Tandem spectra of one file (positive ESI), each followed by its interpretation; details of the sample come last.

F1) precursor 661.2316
559.1631: 100 "C22H32NaO15+", 661.2296: 21 "precursor", 541.1522: 11, 163.0753: 11 "C10H11O2+", 361.0742: 7 "C12H18NaO11+", 181.0856: 6, 377.0683: 5
ID: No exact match. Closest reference: Kanokoside D, CC(C)CC(=O)OC1OC=C(COC2OC(COC3OC(CO)C(O)C(O)C3O)C(O)C(O)C2O)C2CC(O)C(CO)C12 ([M+Na]+ 647.2522), shifted by +13.9793 (+O -H2). 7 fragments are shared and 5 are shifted. Formula C27H42O17, [M+Na]+. The scaffold is a hypothesis. Observed at 4.5 min.

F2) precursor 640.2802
181.0858: 100 "C10H13O3+", 163.0752: 26 "C10H11O2+", 135.0804: 13 "C9H11O+", 107.0858: 5 "C8H11+"
ID: Ion C27H46NO16+, likely [M+NH4]+ of C27H42O16; structure open. Likely class: Prenol lipids. Observed at 4.5 min.

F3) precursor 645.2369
543.1682: 100 "C22H32NaO14+", 645.2355: 22 "precursor", 345.0789: 11, 363.0891: 6, 163.0754: 5 "C10H11O2+", 361.0737: 4
ID: Ion C27H42NaO16+, likely [M+Na]+ of C27H42O16; structure open. Likely class: Prenol lipids. Observed at 4.6 min.
Chance of each structure for C27H42O16 [M+Na]+: CC(C)CC(=O)OC1OC=C(COC2OC(COC3OC(CO)C(O)C(O)C3O)C(O)C(O)C2=O)C2CC(O)C(CO)C12 (in silico): 12%; CC(C)CC(=O)OC1OC=C(COC2OC(CO)C(O)C(=O)C2OC2OC(CO)C(O)C(O)C2O)C2CC(O)C(CO)C12 (in silico): 4%; not listed: 84%

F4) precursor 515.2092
413.1421: 100 "C17H26NaO10+", 363.1046: 40, 515.2119: 36 "precursor", 381.1150: 11, 221.0783: 9, 233.0629: 6, 465.1727: 6
ID: Ion C22H36NaO12+, likely [M+Na]+ of C22H36O12; structure open. Observed at 4.6 min.

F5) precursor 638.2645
181.0858: 100 "C10H13O3+", 163.0752: 37 "C10H11O2+", 135.0804: 10 "C9H11O+", 97.0288: 10 "C5H5O2+", 94.0655: 4
ID: Ion C27H44NO16+, likely [M+NH4]+ of C27H40O16; structure open. Observed at 4.6 min.

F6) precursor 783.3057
163.0753: 100 "C10H11O2+", 135.0805: 56 "C9H11O+", 145.0648: 53 "C10H9O+", 181.0859: 30 "C10H13O3+", 117.0701: 27 "C9H9+", 481.1332: 21, 343.1538: 20, 97.0288: 20 "C5H5O2+", 107.0859: 16 "C8H11+", 85.0653: 14 "C5H9O+", 147.0804: 12 "C10H11O+", 133.0649: 11 "C9H9O+", 119.0856: 11 "C9H11+", 325.1437: 11 "C20H21O4+", 153.0910: 10 "C9H13O2+", 161.0597: 9 "C10H9O2+", 165.0910: 8 "C10H13O2+", 105.0702: 8 "C8H9+", 151.0751: 8 "C9H11O2+", 313.1433: 7 "C19H21O4+", 445.2222: 7 "C25H33O7+", 143.0338: 7 "C6H7O4+"
ID: Composition C37H51O18+; not identified further. Observed at 4.7 min.

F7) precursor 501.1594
181.0858: 100 "C10H13O3+", 163.0753: 92 "C10H11O2+", 135.0805: 69 "C9H11O+", 97.0288: 45 "C5H5O2+", 465.1388: 43, 399.1259: 40, 453.1386: 39, 107.0858: 38 "C8H11+", 153.0909: 36 "C9H13O2+", 501.1549: 35, 483.1493: 29, 117.0701: 27 "C9H9+", 293.1018: 24 "C15H17O6+", 119.0858: 21 "C9H11+", 93.0702: 18 "C7H9+", 79.0548: 16 "C6H7+", 125.0235: 16 "C6H5O3+", 305.1022: 14 "C16H17O6+", 165.0910: 14 "C10H13O2+", 143.0339: 13 "C6H7O4+", 161.0444: 13 "C6H9O5+", 145.0648: 12 "C10H9O+"
ID: Composition C22H29O13+; not identified further. Observed at 4.7 min.

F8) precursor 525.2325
181.0858: 100 "C10H13O3+", 163.0752: 54 "C10H11O2+", 135.0804: 26 "C9H11O+", 309.1329: 17, 199.0964: 14 "C10H15O4+", 165.0910: 12 "C10H13O2+", 107.0859: 8 "C8H11+", 117.0701: 7 "C9H9+", 97.0652: 6 "C6H9O+", 157.0494: 6 "C7H9O4+", 133.0649: 6 "C9H9O+", 179.0703: 6 "C10H11O3+", 361.1632: 5, 291.1220: 5, 93.0703: 4 "C7H9+", 145.0648: 4 "C10H9O+", 83.0496: 4 "C5H7O+", 119.0857: 4 "C9H11+", 153.0910: 4 "C9H13O2+"
ID: Composition C26H37O11+; not identified further. Likely class: Prenol lipids. Observed at 4.7 min.

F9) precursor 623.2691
145.0647: 100 "C10H9O+", 163.0753: 94 "C10H11O2+", 135.0804: 59 "C9H11O+", 321.0966: 43, 117.0701: 33 "C9H9+", 343.1539: 26 "C20H23O5+", 181.0860: 25 "C10H13O3+", 107.0858: 22 "C8H11+", 147.0805: 21 "C10H11O+", 323.1125: 20 "C16H19O7+", 85.0653: 20 "C5H9O+", 119.0857: 18 "C9H11+", 325.1426: 14, 153.0910: 13 "C9H13O2+", 445.2213: 12, 57.0706: 11 "C4H9+", 165.0909: 10 "C10H13O2+", 247.1324: 10, 133.0649: 10 "C9H9O+", 161.0596: 10 "C10H9O2+", 313.1421: 9, 151.0752: 8 "C9H11O2+"
ID: Composition C31H43O13+; not identified further. Likely class: Prenol lipids. Observed at 4.8 min.

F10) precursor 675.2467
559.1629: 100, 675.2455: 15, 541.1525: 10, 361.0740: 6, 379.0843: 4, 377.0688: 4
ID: Not annotated. Observed at 4.9 min.

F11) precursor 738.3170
121.1013: 100 "C9H13+", 167.1066: 62 "C10H15O2+", 149.0961: 62 "C10H13O+", 349.2006: 29, 183.1015: 17 "C10H15O3+", 165.0908: 17 "C10H13O2+", 201.1119: 14 "C10H17O4+", 93.0703: 10 "C7H9+", 137.0960: 9 "C9H13O+", 211.0964: 5 "C11H15O4+", 509.2395: 4 "C26H37O10+"
ID: Ion C32H52NO18+, likely [M+NH4]+ of C32H48O18; structure open. Observed at 4.9 min.

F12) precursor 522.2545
181.0858: 100 "C10H13O3+", 205.0705: 68 "C8H13O6+", 163.0752: 33 "C10H11O2+", 127.0390: 15 "C6H7O3+", 109.0287: 13 "C6H5O2+", 187.0600: 8 "C8H11O5+", 135.0805: 8 "C9H11O+", 145.0495: 7 "C6H9O4+", 94.0655: 6, 169.0493: 6 "C8H9O4+", 85.0289: 6 "C4H5O2+"
ID: Ion C23H40NO12+, likely [M+NH4]+ of C23H36O12; structure open. Likely class: Prenol lipids. Observed at 4.9 min.

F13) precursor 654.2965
181.0858: 100 "C10H13O3+", 163.0751: 27 "C10H11O2+", 135.0804: 10 "C9H11O+", 199.0963: 4
ID: Ion C28H48NO16+, likely [M+NH4]+ of C28H44O16; structure open. Likely class: Prenol lipids. Observed at 4.9 min.

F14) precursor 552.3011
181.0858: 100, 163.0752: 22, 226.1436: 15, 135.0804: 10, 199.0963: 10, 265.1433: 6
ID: Unassigned. Observed at 5.0 min.

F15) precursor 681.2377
163.0752: 100 "C10H11O2+", 181.0858: 61 "C10H13O3+", 135.0804: 54 "C9H11O+", 107.0859: 24 "C8H11+", 165.0912: 23 "C10H13O2+", 145.0647: 23 "C10H9O+", 117.0701: 22 "C9H9+", 465.1390: 16 "C22H25O11+", 95.0495: 15 "C6H7O+", 119.0858: 14 "C9H11+", 133.0650: 12 "C9H9O+", 161.0596: 12 "C10H9O2+", 199.0961: 12, 147.0805: 11 "C10H11O+", 97.0288: 10 "C5H5O2+", 93.0703: 10 "C7H9+", 179.0705: 9 "C10H11O3+", 481.1353: 8 "C22H25O12+", 79.0548: 8 "C6H7+", 153.0915: 7 "C9H13O2+", 105.0701: 7 "C8H9+", 97.0653: 7 "C6H9O+"
ID: Composition C32H41O16+; not identified further. Observed at 5.1 min.

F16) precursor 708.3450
169.1223: 100 "C10H17O2+", 201.1120: 91 "C10H17O4+", 369.2271: 84 "C20H33O6+", 123.1170: 76 "C9H15+", 187.1328: 42 "C10H19O3+", 97.0288: 29 "C5H5O2+", 151.1118: 29 "C10H15O+", 165.0910: 28 "C10H13O2+", 183.1016: 19 "C10H15O3+", 81.0705: 18 "C6H9+", 137.0961: 14 "C9H13O+", 197.1171: 11 "C11H17O3+", 95.0859: 11 "C7H11+", 215.1273: 11, 181.0857: 11 "C10H13O3+", 141.1272: 6 "C9H17O+", 115.0394: 5 "C5H7O3+", 163.0753: 5 "C10H11O2+", 397.2219: 5 "C21H33O7+", 93.0704: 5 "C7H9+"
ID: Ion C32H54NO16+, likely [M+NH4]+ of C32H50O16; structure open. Observed at 5.2 min.

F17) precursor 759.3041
759.3041: 100 "precursor", 551.2463: 78, 709.2682: 31 "C39H43F2O8S+ (CH6O2 lost)", 741.2901: 7 "C40H47F2O9S+ (H2O lost)", 727.2781: 5 "C39H45F2O9S+ (CH4O lost)"
ID: Best formula C40H48F2O10S as [M+H]+; not identified further. Observed at 5.3 min.

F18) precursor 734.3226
121.1013: 100 "C9H13+", 149.0961: 60 "C10H13O+", 167.1066: 45 "C10H15O2+", 165.0910: 18 "C10H13O2+", 349.2007: 16, 183.1016: 15 "C10H15O3+", 93.0703: 12 "C7H9+", 137.0961: 10 "C9H13O+", 201.1119: 9 "C10H17O4+"
ID: Ion C33H52NO17+, likely [M+NH4]+ of C33H48O17; structure open. Observed at 5.3 min.

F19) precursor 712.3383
181.0858: 100 "C10H13O3+", 163.0753: 35 "C10H11O2+", 135.0804: 13 "C9H11O+", 97.0288: 12 "C5H5O2+", 199.0963: 12 "C10H15O4+", 217.1068: 9, 143.0340: 5 "C6H7O4+", 161.0444: 4 "C6H9O5+"
ID: Ion C31H54NO17+, likely [M+NH4]+ of C31H50O17; structure open. Observed at 5.4 min.

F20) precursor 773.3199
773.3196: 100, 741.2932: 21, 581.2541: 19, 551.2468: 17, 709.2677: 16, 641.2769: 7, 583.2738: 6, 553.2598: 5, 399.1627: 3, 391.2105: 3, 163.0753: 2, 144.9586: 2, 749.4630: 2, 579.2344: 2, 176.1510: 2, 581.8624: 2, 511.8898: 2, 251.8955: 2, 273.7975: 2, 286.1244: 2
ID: Unassigned. Observed at 5.4 min.

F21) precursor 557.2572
455.1886: 100 "C20H32NaO10+", 557.2541: 27 "precursor", 381.1153: 13, 363.1047: 10, 437.1782: 5 "C20H30NaO9+", 123.1169: 4 "C9H15+"
ID: Ion C25H42NaO12+, likely [M+Na]+ of C25H42O12; structure open. Likely class: Prenol lipids. Observed at 5.6 min.

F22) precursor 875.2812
163.0752: 100 "C10H11O2+", 181.0858: 98 "C10H13O3+", 135.0805: 53 "C9H11O+", 343.1533: 17, 145.0646: 16 "C10H9O+", 107.0859: 16 "C8H11+", 153.0905: 14, 117.0699: 14 "C9H9+", 361.1636: 11, 179.0700: 10 "C10H11O3+", 119.0856: 9 "C9H11+", 165.0910: 8 "C10H13O2+", 133.0646: 8 "C9H9O+", 161.0596: 8 "C10H9O2+", 97.0287: 8 "C5H5O2+", 657.1656: 7, 121.0651: 7 "C8H9O+", 199.0965: 7 "C10H15O4+", 79.0549: 7 "C6H7+", 197.0803: 7, 325.1436: 6 "C20H21O4+", 107.0493: 5 "C7H7O+"
ID: Composition C38H51O23+; not identified further. Observed at 5.6 min.

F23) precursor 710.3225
181.0858: 100 "C10H13O3+", 163.0753: 28 "C10H11O2+", 135.0804: 15 "C9H11O+", 199.0964: 7 "C10H15O4+", 117.0701: 7 "C9H9+", 107.0858: 6 "C8H11+", 133.0647: 6 "C9H9O+"
ID: Ion C31H52NO17+, likely [M+NH4]+ of C31H48O17; structure open. Observed at 5.7 min.

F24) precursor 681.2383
163.0753: 100 "C10H11O2+", 181.0858: 50 "C10H13O3+", 135.0805: 37 "C9H11O+", 145.0648: 30 "C10H9O+", 481.1333: 27, 97.0290: 22 "C5H5O2+", 107.0856: 15 "C8H11+", 117.0703: 11 "C9H9+", 125.0236: 9 "C6H5O3+", 95.0497: 8 "C6H7O+", 343.1543: 8 "C20H23O5+", 133.0648: 8 "C9H9O+", 147.0804: 8 "C10H11O+", 143.0340: 8 "C6H7O4+", 119.0854: 7 "C9H11+", 325.1424: 7, 165.0911: 7 "C10H13O2+", 301.0714: 6 "C16H13O6+", 85.0290: 6 "C4H5O2+", 93.0704: 6 "C7H9+", 465.1409: 6 "C22H25O11+", 239.0546: 6
ID: Composition C32H41O16+; not identified further. Observed at 5.8 min.

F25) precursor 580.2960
149.0961: 100 "C10H13O+", 167.1066: 84 "C10H15O2+", 281.1381: 23, 166.1226: 17 "C10H16NO+", 85.0652: 12 "C5H9O+", 115.0391: 12 "C5H7O3+", 97.0288: 7 "C5H5O2+", 121.1013: 6 "C9H13+", 57.0707: 6 "C4H9+", 311.1471: 6, 443.1909: 5, 251.1630: 4
ID: Ion C26H46NO13+, likely [M+NH4]+ of C26H42O13; structure open. Observed at 5.9 min.
Chance of each structure for C26H42O13 [M+NH4]+: C=CC(C)(CCC=C(C)C(=O)O)OC1OCC(OC(=O)C(C)CC)C(OC2OC(CO)C(O)C(O)C2O)C1O: 13%; CC(C)CC(=O)OC1OC=C(COC2OC(COC3OCC(O)(CO)C3O)C(O)C(O)C2O)C2CCC(C)C12 (in silico): 3%; not listed: 84%

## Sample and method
Organism: Valeriana officinalis
Acquired on: Orbitrap Fusion
Setting: botanical garden, adult live plants
Material: leaf
Data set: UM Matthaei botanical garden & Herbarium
Tags: Plant peptides
